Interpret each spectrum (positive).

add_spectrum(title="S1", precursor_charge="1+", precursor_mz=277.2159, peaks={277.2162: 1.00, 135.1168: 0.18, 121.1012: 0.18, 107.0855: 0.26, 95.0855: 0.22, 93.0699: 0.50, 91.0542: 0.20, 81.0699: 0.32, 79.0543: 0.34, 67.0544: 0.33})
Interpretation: The ion is C18H29O2+. It comes off at 2.9 min.

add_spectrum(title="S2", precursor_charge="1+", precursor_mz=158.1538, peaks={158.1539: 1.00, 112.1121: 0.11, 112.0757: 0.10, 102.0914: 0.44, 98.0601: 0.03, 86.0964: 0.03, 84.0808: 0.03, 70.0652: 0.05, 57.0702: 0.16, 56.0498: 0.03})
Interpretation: Likely formula C9H19NO ([M+H]+, ion C9H20NO+). It comes off at 2.8 min.
Structure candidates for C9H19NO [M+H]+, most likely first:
- N,N-dibutylformamide, CCCCN(C=O)CCCC: 0.12
- N-(2-methylpropyl)pentanamide, CCCCC(=O)NCC(C)C: 0.04
- not listed: 0.84

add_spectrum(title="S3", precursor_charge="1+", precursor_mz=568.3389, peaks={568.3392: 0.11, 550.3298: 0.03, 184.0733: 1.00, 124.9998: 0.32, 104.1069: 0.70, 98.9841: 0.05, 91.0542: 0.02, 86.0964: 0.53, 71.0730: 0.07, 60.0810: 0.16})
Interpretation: Level 3: LPC 22:6 | C30H50NO7P | [M+H]+. It comes off at 2.9 min.

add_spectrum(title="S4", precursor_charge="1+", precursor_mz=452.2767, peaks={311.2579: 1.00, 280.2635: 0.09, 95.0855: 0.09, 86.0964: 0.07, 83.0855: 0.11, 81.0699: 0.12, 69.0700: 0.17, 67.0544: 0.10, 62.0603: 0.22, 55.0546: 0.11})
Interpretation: Fragments are those of a lysophosphatidylethanolamine. Mass fits LPE 16:1, C21H42NO7P, as [M+H]+. It comes off at 2.9 min.

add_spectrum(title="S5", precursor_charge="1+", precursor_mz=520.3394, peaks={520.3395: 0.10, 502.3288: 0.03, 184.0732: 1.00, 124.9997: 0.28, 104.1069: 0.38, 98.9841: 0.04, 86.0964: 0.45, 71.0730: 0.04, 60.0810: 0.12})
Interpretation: Fragments: 184.0732 C5H15NO4P+, 124.9997 C2H6O4P+, 104.1069 C5H14NO+, 86.0964 C5H12N+. Level 3: LPC 18:2 | C26H50NO7P | [M+H]+. The chain is known only by its carbons and double bonds. It comes off at 2.9 min.

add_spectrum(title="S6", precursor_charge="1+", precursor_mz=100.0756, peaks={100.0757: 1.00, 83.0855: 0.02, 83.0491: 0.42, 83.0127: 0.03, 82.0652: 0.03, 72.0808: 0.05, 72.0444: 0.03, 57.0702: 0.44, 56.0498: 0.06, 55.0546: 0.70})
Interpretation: Fragments: 83.0491 C5H7O+, 82.0652 C5H8N+, 72.0808 C4H10N+, 57.0702 C4H9+, 56.0498 C3H6N+, 55.0546 C4H7+. The ion is C5H10NO+. It comes off at 2.8 min.

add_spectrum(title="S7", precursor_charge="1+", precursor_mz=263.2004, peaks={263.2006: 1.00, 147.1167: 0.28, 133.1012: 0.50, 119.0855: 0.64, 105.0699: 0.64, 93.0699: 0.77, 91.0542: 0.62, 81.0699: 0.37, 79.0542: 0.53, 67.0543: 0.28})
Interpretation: Assigned ions: 119.0855 C9H11+, 105.0699 C8H9+, 93.0699 C7H9+. The ion is C17H27O2+. It comes off at 2.9 min.

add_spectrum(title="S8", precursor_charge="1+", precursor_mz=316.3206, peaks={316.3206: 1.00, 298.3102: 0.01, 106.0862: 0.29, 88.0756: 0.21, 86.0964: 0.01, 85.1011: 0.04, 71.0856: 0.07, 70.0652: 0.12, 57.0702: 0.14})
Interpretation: Fragments: 85.1011 C6H13+, 71.0856 C5H11+, 57.0702 C4H9+. The ion is C19H42NO2+. It comes off at 2.9 min.

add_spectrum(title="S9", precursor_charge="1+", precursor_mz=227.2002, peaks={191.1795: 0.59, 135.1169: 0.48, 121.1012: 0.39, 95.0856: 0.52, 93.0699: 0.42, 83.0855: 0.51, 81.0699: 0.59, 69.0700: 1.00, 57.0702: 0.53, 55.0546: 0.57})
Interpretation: Losses: H4O2 (two waters) to 191.1795. Lipid FA 14:1 (C14H26O2, [M+H]+), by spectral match. Class: fatty acid. It comes off at 3.0 min.

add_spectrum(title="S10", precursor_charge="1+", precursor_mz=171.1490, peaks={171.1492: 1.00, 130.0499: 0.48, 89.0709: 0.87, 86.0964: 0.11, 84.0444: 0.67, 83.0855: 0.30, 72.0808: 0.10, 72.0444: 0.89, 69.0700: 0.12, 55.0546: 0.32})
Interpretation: Likely formula C9H18N2O ([M+H]+, ion C9H19N2O+). It comes off at 2.8 min.
Structure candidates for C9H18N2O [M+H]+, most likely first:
- 3-Cyclohexyl-1,1-dimethylurea, CN(C)C(=O)NC1CCCCC1: 0.14
- not listed: 0.86

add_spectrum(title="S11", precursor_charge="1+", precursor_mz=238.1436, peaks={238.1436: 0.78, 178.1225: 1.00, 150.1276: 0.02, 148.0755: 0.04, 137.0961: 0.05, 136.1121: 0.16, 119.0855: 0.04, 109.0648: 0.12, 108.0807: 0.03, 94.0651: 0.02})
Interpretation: Fragments: 178.1225 C11H16NO+, 137.0961 C9H13O+, 136.1121 C9H14N+, 109.0648 C7H9O+. Likely formula C13H19NO3 ([M+H]+, ion C13H20NO3+). Class: Azoles. It comes off at 2.8 min.

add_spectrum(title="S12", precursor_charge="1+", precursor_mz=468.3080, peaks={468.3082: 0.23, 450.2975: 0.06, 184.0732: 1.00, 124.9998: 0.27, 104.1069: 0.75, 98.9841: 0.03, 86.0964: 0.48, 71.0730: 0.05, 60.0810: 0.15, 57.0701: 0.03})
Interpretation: Assigned ions: 184.0732 C5H15NO4P+, 104.1069 C5H14NO+, 86.0964 C5H12N+. Lipid: LPC 14:0 (C22H46NO7P, [M+H]+). It comes off at 2.9 min.

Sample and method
Source: Mus musculus
Instrument: Q Exactive
Health: healthy
Setting: 7.5 cm from anus
Time: 89 days post infection
Material: large intestine tissue
Treatment: uninfected control
Method: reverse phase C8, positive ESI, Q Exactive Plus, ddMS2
Title: Mice GIMap Large-Intestine Positive
Accession: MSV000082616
